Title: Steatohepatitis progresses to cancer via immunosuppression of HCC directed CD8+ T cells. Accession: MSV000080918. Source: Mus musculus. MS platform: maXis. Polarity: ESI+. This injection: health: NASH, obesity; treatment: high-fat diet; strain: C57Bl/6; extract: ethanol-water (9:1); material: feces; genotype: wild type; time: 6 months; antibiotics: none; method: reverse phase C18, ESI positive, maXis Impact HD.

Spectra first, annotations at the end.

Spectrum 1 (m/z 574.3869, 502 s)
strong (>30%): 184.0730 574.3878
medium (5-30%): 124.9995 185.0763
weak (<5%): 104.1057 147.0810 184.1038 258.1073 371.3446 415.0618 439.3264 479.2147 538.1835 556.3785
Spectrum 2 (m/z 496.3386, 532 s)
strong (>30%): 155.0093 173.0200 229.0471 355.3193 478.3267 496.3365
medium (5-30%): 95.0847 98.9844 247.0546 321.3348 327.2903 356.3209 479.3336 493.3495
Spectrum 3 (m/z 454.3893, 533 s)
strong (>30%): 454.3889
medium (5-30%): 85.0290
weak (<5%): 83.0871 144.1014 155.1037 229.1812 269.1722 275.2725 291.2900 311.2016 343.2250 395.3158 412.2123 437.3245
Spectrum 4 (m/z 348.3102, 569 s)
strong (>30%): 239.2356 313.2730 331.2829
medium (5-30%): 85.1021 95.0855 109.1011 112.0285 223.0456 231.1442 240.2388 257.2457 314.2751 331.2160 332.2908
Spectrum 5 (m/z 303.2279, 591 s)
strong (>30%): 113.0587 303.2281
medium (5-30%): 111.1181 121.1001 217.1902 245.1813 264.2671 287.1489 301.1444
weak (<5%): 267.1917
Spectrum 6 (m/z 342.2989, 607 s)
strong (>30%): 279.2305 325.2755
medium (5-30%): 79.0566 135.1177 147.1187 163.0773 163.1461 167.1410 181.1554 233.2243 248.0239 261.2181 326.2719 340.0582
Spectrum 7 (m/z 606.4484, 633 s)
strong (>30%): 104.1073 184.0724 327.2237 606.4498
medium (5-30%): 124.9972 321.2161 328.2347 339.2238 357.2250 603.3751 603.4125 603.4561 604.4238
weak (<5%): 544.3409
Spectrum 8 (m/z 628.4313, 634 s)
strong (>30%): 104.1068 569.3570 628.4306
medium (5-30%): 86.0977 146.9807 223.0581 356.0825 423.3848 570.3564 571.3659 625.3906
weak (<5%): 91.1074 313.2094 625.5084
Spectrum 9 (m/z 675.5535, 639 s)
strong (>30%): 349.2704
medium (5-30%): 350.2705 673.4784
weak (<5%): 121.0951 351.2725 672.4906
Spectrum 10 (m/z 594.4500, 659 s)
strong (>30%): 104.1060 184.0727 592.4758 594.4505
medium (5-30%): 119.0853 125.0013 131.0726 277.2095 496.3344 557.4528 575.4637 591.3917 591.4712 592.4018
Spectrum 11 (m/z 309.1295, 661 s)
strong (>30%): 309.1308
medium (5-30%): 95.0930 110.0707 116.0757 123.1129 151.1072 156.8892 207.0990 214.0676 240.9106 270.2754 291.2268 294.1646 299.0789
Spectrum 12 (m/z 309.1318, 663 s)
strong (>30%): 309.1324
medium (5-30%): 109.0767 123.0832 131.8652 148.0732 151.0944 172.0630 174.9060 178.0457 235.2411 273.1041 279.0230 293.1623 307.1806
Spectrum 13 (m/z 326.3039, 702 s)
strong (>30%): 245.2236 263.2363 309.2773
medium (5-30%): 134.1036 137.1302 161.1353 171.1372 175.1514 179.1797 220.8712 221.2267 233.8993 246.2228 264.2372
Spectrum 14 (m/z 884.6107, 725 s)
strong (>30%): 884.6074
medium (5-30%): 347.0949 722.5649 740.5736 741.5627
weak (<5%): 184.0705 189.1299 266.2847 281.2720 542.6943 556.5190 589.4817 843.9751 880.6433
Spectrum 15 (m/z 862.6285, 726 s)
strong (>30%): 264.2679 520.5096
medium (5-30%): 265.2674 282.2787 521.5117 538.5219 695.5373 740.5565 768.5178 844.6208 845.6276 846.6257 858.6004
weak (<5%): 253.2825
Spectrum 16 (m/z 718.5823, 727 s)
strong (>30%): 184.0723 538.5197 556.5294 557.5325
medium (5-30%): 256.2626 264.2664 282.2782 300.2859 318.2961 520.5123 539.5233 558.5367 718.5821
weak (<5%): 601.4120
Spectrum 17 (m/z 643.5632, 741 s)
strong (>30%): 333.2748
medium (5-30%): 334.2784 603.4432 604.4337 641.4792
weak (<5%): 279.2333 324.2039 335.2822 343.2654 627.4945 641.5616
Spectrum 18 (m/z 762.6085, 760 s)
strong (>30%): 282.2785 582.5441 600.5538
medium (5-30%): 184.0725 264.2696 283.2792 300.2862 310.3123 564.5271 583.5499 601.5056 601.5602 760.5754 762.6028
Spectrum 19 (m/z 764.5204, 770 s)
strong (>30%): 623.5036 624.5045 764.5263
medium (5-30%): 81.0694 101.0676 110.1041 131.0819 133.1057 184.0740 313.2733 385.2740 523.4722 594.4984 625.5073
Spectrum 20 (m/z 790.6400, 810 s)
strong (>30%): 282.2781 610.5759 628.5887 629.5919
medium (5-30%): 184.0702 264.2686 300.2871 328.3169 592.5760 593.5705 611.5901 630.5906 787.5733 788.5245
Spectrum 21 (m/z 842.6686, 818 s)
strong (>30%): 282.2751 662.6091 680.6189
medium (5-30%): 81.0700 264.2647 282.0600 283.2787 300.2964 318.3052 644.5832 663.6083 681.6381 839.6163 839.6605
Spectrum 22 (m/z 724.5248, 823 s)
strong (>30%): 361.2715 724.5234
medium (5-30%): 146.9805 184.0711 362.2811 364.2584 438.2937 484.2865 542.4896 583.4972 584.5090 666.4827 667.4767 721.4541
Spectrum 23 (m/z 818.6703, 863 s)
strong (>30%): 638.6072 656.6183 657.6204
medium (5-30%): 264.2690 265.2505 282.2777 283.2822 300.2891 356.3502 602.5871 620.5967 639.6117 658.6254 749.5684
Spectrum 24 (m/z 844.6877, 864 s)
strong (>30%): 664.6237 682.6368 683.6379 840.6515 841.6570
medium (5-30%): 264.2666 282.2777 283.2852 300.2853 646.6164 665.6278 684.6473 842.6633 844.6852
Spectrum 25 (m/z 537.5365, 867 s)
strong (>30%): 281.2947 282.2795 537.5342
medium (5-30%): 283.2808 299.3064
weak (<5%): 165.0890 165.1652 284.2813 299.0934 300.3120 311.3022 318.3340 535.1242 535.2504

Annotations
1 (574.3869): Level 3: LPC 22:3 | C30H56NO7P | [M+H]+.
Annotated peaks: 574.3878 = precursor; 184.0730 = C5H15NO4P+; 124.9995 = C2H6O4P+
2 (496.3386): Fragments are those of a lysophosphatidylethanolamine. Mass fits LPE 19:0, C24H50NO7P, as [M+H]+. The spectrum gives chain length, not branching or attachment site.
Annotated peaks: 496.3365 = precursor; 478.3267 = C24H49NO6P+; 355.3193 = C22H43O3+; 327.2903 = C20H39O3+; 173.0200 = C3H10O6P+; 155.0093 = C3H8O5P+; 98.9844 = H4O4P+; 95.0847 = C7H11+
3 (454.3893): Lipid: CAR 20:1 (C27H51NO4, [M+H]+). The chain is known only by its carbons and double bonds.
Annotated peaks: 454.3889 = precursor; 395.3158 = C24H43O4+; 275.2725 = C20H35+; 269.1722 = C15H25O4+; 144.1014 = C7H14NO2+; 85.0290 = C4H5O2+
4 (348.3102): Tentative: MG 16:0 (C19H38O4, [M+NH4]+).
Annotated peaks: 331.2829 = C19H39O4+; 313.2730 = C19H37O3+; 257.2457 = C16H33O2+; 239.2356 = C16H31O+; 109.1011 = C8H13+; 95.0855 = C7H11+; 85.1021 = C6H13+
5 (303.2279): Composition C18H32NaO2+; not identified further. This ion alone may not settle the call. (p = 0.97).
Annotated peaks: 303.2281 = precursor; 121.1001 = C9H13+; 113.0587 = C6H9O2+
6 (342.2989): Composition C20H40NO3+; not identified further. (p = 0.95).
Annotated peaks: 325.2755 = C20H37O3+; 279.2305 = C18H31O2+; 261.2181 = C18H29O+; 233.2243 = C17H29+; 167.1410 = C11H19O+; 135.1177 = C10H15+
7 (606.4484): Lipid: LPC 24:1 (C32H64NO7P, [M+H]+).
Annotated peaks: 606.4498 = precursor; 321.2161 = C16H34O4P+; 184.0724 = C5H15NO4P+; 104.1073 = C5H14NO+
8 (628.4313): Lipid LPC 24:1 (C32H64NO7P, [M+Na]+); chains and positions are not fixed. (p = 0.91).
Annotated peaks: 628.4306 = precursor; 570.3564 = C28H54NNaO7P+; 569.3570 = C29H55NaO7P+; 146.9807 = C2H5NaO4P+; 104.1068 = C5H14NO+
9 (675.5535): C40H76NaO6+; most likely C20H38O3 as [2M+Na]+. No structure assigned. This ion alone may not settle the call.
10 (594.4500): Lipid: LPC 23:0 (C31H64NO7P, [M+H]+). The spectrum gives chain length, not branching or attachment site.
Annotated peaks: 594.4505 = precursor; 496.3344 = C24H51NO7P+; 184.0727 = C5H15NO4P+; 119.0853 = C9H11+; 104.1060 = C5H14NO+
11 (309.1295): Unknown.
12 (309.1318): No confident match or formula.
13 (326.3039): Composition C20H40NO2+; not identified further. (p = 0.98).
Annotated peaks: 309.2773 = C20H37O2+; 263.2363 = C18H31O+; 246.2228 = C17H28N+; 245.2236 = C18H29+; 221.2267 = C16H29+; 179.1797 = C13H23+; 171.1372 = C10H19O2+
Candidates for C20H36O2 [M+NH4]+, with the chance of each: CCOC(=O)CCCCCCCCCCCCC1C=CCC1 (7%); other (93%)
14 (884.6107): Precursor ion composition C52H87NO8P+; no structure assigned.
Annotated peaks: 884.6074 = precursor; 589.4817 = C37H65O5+; 266.2847 = C18H36N+
15 (862.6285): Tentative: Hex2Cer 18:1;O2/16:0 (C46H87NO13, [M+H]+). Double-bond positions are not determined.
Annotated peaks: 538.5219 = C34H68NO3+; 520.5096 = C34H66NO2+; 282.2787 = C18H36NO+; 264.2679 = C18H34N+
16 (718.5823): Best formula C40H79NO9 as [M+H]+; not identified further.
Annotated peaks: 718.5821 = precursor; 556.5294 = C34H70NO4+; 538.5197 = C34H68NO3+; 282.2782 = C18H36NO+; 264.2664 = C18H34N+; 256.2626 = C16H34NO+
17 (643.5632): Composition C40H76NaO4+; not identified further. (p = 0.94)
18 (762.6085): C42H84NO10+; most likely C42H83NO10 as [M+H]+. No structure assigned. (p = 0.96).
Annotated peaks: 762.6028 = precursor; 601.5056 = C35H69O7+; 600.5538 = C36H74NO5+; 582.5441 = C36H72NO4+; 310.3123 = C20H40NO+; 300.2862 = C18H38NO2+; 282.2785 = C18H36NO+; 264.2696 = C18H34N+
19 (764.5204): Composition C43H75NO8P+; not identified further. (p = 0.93).
Annotated peaks: 764.5263 = precursor; 624.5045 = C37H71NO4P+; 623.5036 = C41H67O4+; 594.4984 = C36H69NO3P+; 523.4722 = C33H63O4+; 385.2740 = C25H37O3+; 313.2733 = C19H37O3+; 81.0694 = C6H9+
20 (790.6400): C44H88NO10+; most likely C44H87NO10 as [M+H]+. No structure assigned. (p = 0.95).
Annotated peaks: 628.5887 = C38H78NO5+; 611.5901 = C39H79O4+; 610.5759 = C38H76NO4+; 592.5760 = C42H74N+; 300.2871 = C18H38NO2+; 282.2781 = C18H36NO+; 264.2686 = C18H34N+
21 (842.6686): C48H92NO10+; most likely C48H91NO10 as [M+H]+. No structure assigned. (p = 0.92).
Annotated peaks: 681.6381 = C43H85O5+; 680.6189 = C42H82NO5+; 663.6083 = C46H79O2+; 662.6091 = C42H80NO4+; 644.5832 = C38H78NO6+; 282.0600 = C12H12NO7+; 81.0700 = C6H9+
22 (724.5248): Composition C41H75NO7P+; not identified further. (p = 0.98).
Annotated peaks: 724.5234 = precursor; 666.4827 = C38H69NO6P+; 542.4896 = C36H64NO2+; 438.2937 = C21H45NO6P+; 364.2584 = C18H39NO4P+; 361.2715 = C23H37O3+; 184.0711 = C5H15NO4P+
23 (818.6703): C46H92NO10+; most likely C46H91NO10 as [M+H]+. No structure assigned.
Annotated peaks: 657.6204 = C44H81O3+; 656.6183 = C40H82NO5+; 638.6072 = C40H80NO4+; 620.5967 = C40H78NO3+; 356.3502 = C22H46NO2+; 300.2891 = C18H38NO2+; 282.2777 = C18H36NO+; 265.2505 = C18H33O+; 264.2690 = C18H34N+
24 (844.6877): Composition C48H94NO10+; not identified further. (p = 0.90).
Annotated peaks: 844.6852 = precursor; 684.6473 = C42H86NO5+; 682.6368 = C42H84NO5+; 664.6237 = C42H82NO4+; 646.6164 = C42H80NO3+; 282.2777 = C18H36NO+; 264.2666 = C18H34N+
25 (537.5365): C34H69N2O2+; most likely C34H68N2O2 as [M+H]+. No structure assigned. (p = 0.97).
Annotated peaks: 537.5342 = precursor; 299.3064 = C18H39N2O+; 282.2795 = C18H36NO+; 281.2947 = C18H37N2+
Candidates for C34H68N2O2 [M+H]+, with the chance of each: N-[2-(hexadecanoylamino)ethyl]hexadecanamide, CCCCCCCCCCCCCCCC(=O)NCCNC(=O)CCCCCCCCCCCCCCC (61%); other (39%)
